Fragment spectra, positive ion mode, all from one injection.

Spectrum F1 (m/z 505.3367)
359.2794:16[C20H39O5+] 341.2690:9[C20H37O4+] 189.1484:37[C10H21O3+] 172.1411:9 171.1376:100[C10H19O2+] 154.1306:9 153.1270:99[C10H17O+] 136.1198:5 135.1164:49[C10H15+] 111.1167:10[C8H15+] 111.0802:4[C7H11O+] 109.1011:4[C8H13+] 107.0851:7[C8H11+] 97.0644:11[C6H9O+] 95.0854:7[C7H11+] 93.0695:5[C7H9+] 83.0853:5[C6H11+] 69.0697:5
Best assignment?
Putatively Rha-C10-C10 (C26H48O9, [M+H]+): OC1C(OC(CCCCCCC)CC(=O)OC(CCCCCCC)CC(=O)O)OC(C)C(O)C1O Isomers are not excluded. RT = 765 s

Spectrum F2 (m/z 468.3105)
468.3092:8[C29H42NO4+ precursor] 451.3040:11 450.2986:33[C29H40NO3+ (loss of H2O)] 433.2917:9 432.2885:25[C29H38NO2+ (loss of 2 H2O)] 274.1824:4 190.0853:6[C11H12NO2+] 151.0567:7 150.0544:100[C8H8NO2+] 135.1161:7[C10H15+] 134.0595:13[C8H8NO+] 127.0743:5[C7H11O2+] 106.0640:4[C7H8N+] 93.0696:5[C7H9+] 85.0647:5[C5H9O+] 81.0693:9[C6H9+]
What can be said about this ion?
C29H42NO4+; most likely C29H41NO4 as [M+H]+. No structure assigned. Class: Prenol lipids. RT = 786 s.
Structure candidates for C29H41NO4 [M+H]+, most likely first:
0.48 Xanthomonic acid, CC(=CCCC(C)=CCc1cc(C(=O)O)ccc1N)CCC=C(C)CCC=C(C)CCC(=O)O
0.52 none of these

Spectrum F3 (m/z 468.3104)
468.3101:5[C29H42NO4+ precursor] 451.3026:8 450.2999:26[C29H40NO3+ (loss of H2O)] 433.2924:7 432.2892:22[C29H38NO2+ (loss of 2 H2O)] 190.0858:6[C11H12NO2+] 151.0578:8 150.0546:100[C8H8NO2+] 135.1165:6[C10H15+] 134.0597:17[C8H8NO+] 127.0749:6[C7H11O2+] 107.0852:6[C8H11+] 106.0648:8[C7H8N+] 95.0854:4[C7H11+] 93.0695:5[C7H9+] 85.0643:6[C5H9O+] 81.0697:13[C6H9+]
Identity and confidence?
C29H42NO4+; most likely C29H41NO4 as [M+H]+. No structure assigned. Class: Prenol lipids. RT = 787 s.
Structure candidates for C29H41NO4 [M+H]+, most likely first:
0.48 Xanthomonic acid, CC(=CCCC(C)=CCc1cc(C(=O)O)ccc1N)CCC=C(C)CCC=C(C)CCC(=O)O
0.52 none of these

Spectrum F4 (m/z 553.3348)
553.3333:100[C28H50NaO9+ precursor] 407.2757:8[C22H40NaO5+] 357.1885:6 211.1305:21 187.0572:6[C6H12NaO5+] 169.0481:4[C8H9O4+]
Best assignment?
C28H50NaO9+; most likely C28H50O9 as [M+Na]+. No structure assigned. Class: Fatty Acyls. RT = 813 s.
Structure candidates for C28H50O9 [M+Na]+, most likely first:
0.12 CCCCCCC=CCC(CC(=O)OC(CCCCCCC)CC(=O)O)OC1OC(C)C(O)C(O)C1O
0.11 CCCCCCCC=CC(CC(=O)O)OC(=O)CC(CCCCCCC)OC1OC(C)C(O)C(O)C1O (in silico)
0.77 none of these

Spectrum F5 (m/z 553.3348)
553.3331:100[C28H50NaO9+ precursor] 408.2792:3 407.2771:10 357.1891:7 212.1335:2 211.1300:21[C10H20NaO3+] 187.0565:4[C6H12NaO5+] 169.0468:4[C6H10NaO4+]
What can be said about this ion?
C28H50NaO9+; most likely C28H50O9 as [M+Na]+. No structure assigned. Class: Fatty Acyls. RT = 814 s.
Structure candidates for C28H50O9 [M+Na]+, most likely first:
0.12 CCCCCCC=CCC(CC(=O)OC(CCCCCCC)CC(=O)O)OC1OC(C)C(O)C(O)C1O
0.11 CCCCCCCC=CC(CC(=O)O)OC(=O)CC(CCCCCCC)OC1OC(C)C(O)C(O)C1O (in silico)
0.77 none of these

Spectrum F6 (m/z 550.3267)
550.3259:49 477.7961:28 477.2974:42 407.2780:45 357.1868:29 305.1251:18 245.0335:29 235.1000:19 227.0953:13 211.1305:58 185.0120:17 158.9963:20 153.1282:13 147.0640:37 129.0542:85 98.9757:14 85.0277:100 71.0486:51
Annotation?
No confident match or formula. RT = 815 s

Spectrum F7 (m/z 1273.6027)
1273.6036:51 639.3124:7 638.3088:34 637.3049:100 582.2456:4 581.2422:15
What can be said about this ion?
Not annotated. RT = 943 s

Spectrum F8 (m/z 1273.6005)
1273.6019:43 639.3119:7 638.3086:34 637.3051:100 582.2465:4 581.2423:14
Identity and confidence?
No confident match or formula. RT = 944 s

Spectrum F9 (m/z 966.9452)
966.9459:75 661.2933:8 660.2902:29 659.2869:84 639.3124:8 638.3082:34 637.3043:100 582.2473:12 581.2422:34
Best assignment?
No annotation. RT = 944 s

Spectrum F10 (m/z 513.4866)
275.2574:13[C16H35O3+] 258.2489:11 257.2469:83[C16H33O2+] 240.2390:17 239.2361:100[C16H31O+] 221.2257:5[C16H29+] 137.1319:5[C10H17+] 125.1324:4[C9H17+] 123.1161:6[C9H15+] 109.1003:11[C8H13+] 103.0741:4[C5H11O2+] 97.1005:4[C7H13+] 95.0848:18[C7H11+] 89.0595:4 85.1002:15[C6H13+] 83.0848:9[C6H11+] 81.0698:5[C6H9+] 71.0847:11[C5H11+]
Annotation?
The ion is C32H65O4+. Class: Fatty Acyls. RT = 950 s

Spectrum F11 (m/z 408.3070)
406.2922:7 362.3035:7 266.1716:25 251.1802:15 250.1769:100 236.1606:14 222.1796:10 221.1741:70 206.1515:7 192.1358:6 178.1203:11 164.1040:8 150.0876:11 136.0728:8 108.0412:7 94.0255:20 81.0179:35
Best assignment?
No confident match or formula. RT = 951 s

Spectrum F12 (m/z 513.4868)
275.2576:16[C16H35O3+] 258.2501:17 257.2470:87[C16H33O2+] 240.2398:17 239.2363:100[C16H31O+] 221.2259:6[C16H29+] 123.1169:6[C9H15+] 109.1003:11[C8H13+] 103.0751:5[C5H11O2+] 97.1005:8[C7H13+] 95.0849:18[C7H11+] 85.1005:13[C6H13+] 83.0851:10[C6H11+] 81.0692:11[C6H9+] 71.0851:7[C5H11+]
Which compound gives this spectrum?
The ion is C32H65O4+. Class: Fatty Acyls. RT = 951 s

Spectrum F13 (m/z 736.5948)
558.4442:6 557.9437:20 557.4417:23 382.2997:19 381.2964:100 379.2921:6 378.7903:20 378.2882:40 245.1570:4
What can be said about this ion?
No annotation. RT = 971 s

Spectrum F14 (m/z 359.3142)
342.3072:22 341.3039:100[C21H41O3+ (loss of H2O)] 285.2780:12[C18H37O2+ (loss of C3H6O2)] 268.2708:17 267.2674:87[C18H35O+ (loss of C3H8O3)] 249.2567:10[C18H33+] 151.1471:4[C11H19+] 137.1314:9[C10H17+] 123.1157:16[C9H15+] 111.1161:13[C8H15+] 109.1003:28[C8H13+] 99.1160:5[C7H15+] 97.1005:21[C7H13+] 95.0847:52[C7H11+] 85.1003:32[C6H13+] 83.0849:16[C6H11+] 81.0693:24[C6H9+] 71.0847:20[C5H11+]
What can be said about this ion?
Lipid MG 18:0 (C21H42O4, [M+H]+), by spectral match. Compound class: monoacylglycerol. RT = 974 s

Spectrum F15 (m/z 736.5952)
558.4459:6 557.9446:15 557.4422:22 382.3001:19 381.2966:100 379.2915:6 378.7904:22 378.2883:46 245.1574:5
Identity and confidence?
No annotation. RT = 974 s

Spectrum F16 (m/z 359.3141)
342.3083:23 341.3047:100[C21H41O3+ (loss of H2O)] 285.2786:10[C18H37O2+ (loss of C3H6O2)] 268.2709:17 267.2679:86[C18H35O+ (loss of C3H8O3)] 249.2574:7[C18H33+] 137.1314:9[C10H17+] 123.1162:15[C9H15+] 111.1160:11[C8H15+] 109.1005:26[C8H13+] 99.1162:5[C7H15+] 97.1006:21[C7H13+] 95.0848:52[C7H11+] 85.1007:26[C6H13+] 83.0851:15[C6H11+] 81.0693:25[C6H9+] 71.0850:18[C5H11+] 67.0538:5[C5H7+]
Identity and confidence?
Lipid MG 18:0 (C21H42O4, [M+H]+), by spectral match. RT = 975 s

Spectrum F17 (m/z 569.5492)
303.2879:8[C18H39O3+] 286.2817:11 285.2785:81[C18H37O2+] 268.2705:20 267.2677:100[C18H35O+] 249.2568:9[C18H33+] 137.1325:5[C10H17+] 123.1157:7[C9H15+] 111.1165:6[C8H15+] 109.1003:13[C8H13+] 97.1005:7[C7H13+] 95.0848:24[C7H11+] 85.1005:15[C6H13+] 83.0847:7[C6H11+] 81.0693:9[C6H9+] 71.0847:9[C5H11+]
Annotation?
The ion is C36H73O4+. RT = 1038 s

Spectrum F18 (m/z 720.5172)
720.5174:100[C38H75NO9P+ precursor] 580.5006:26 579.4976:58[C36H67O5+] 341.2697:13 314.2785:6 313.2742:26[C19H37O3+] 282.2804:7 257.2478:8 239.2368:28[C16H31O+] 137.1321:8[C10H17+] 123.1164:11[C9H15+] 109.1006:24[C8H13+] 97.1011:12[C7H13+] 95.0853:25[C7H11+] 85.1010:12[C6H13+] 83.0852:16[C6H11+] 81.0693:14[C6H9+] 71.0846:10[C5H11+]
What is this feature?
Level 3: related to PE 32:0, with +CO (+27.9949 Da). So [M+H]+ of C38H74NO9P. The formula is firmer than the structure. RT = 1371 s

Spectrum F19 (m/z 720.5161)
720.5168:100[C38H75NO9P+ precursor] 580.5021:23 579.4984:64[C36H67O5+] 341.2693:9 313.2747:28 282.2779:8[C18H36NO+] 257.2469:6 239.2360:17[C16H31O+] 155.0111:5 137.1322:7[C10H17+] 123.1168:11[C9H15+] 109.1006:22[C8H13+] 97.1007:14[C7H13+] 95.0851:22[C7H11+] 85.1007:10[C6H13+] 83.0846:12[C6H11+] 81.0697:15[C6H9+] 71.0844:8[C5H11+]
What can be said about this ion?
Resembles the [M+H]+ spectrum of PE 32:0 (m/z 692.5225); the precursor differs by +CO. Likely C38H74NO9P, observed as [M+H]+. The link is tentative. RT = 1372 s

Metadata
Sample origin: Burkholderia
Acquired on: impact
Preparation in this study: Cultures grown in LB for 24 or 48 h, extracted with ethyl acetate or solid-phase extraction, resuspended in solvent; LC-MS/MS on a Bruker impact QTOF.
Sample: medium: LB; strain: Burkholderia dolosa AU1058; extract: ethyl acetate; time: 48 h
Data set: Burkholderia trimethoprim LB
Keywords: Burkholderia, Trimethoprim
Repository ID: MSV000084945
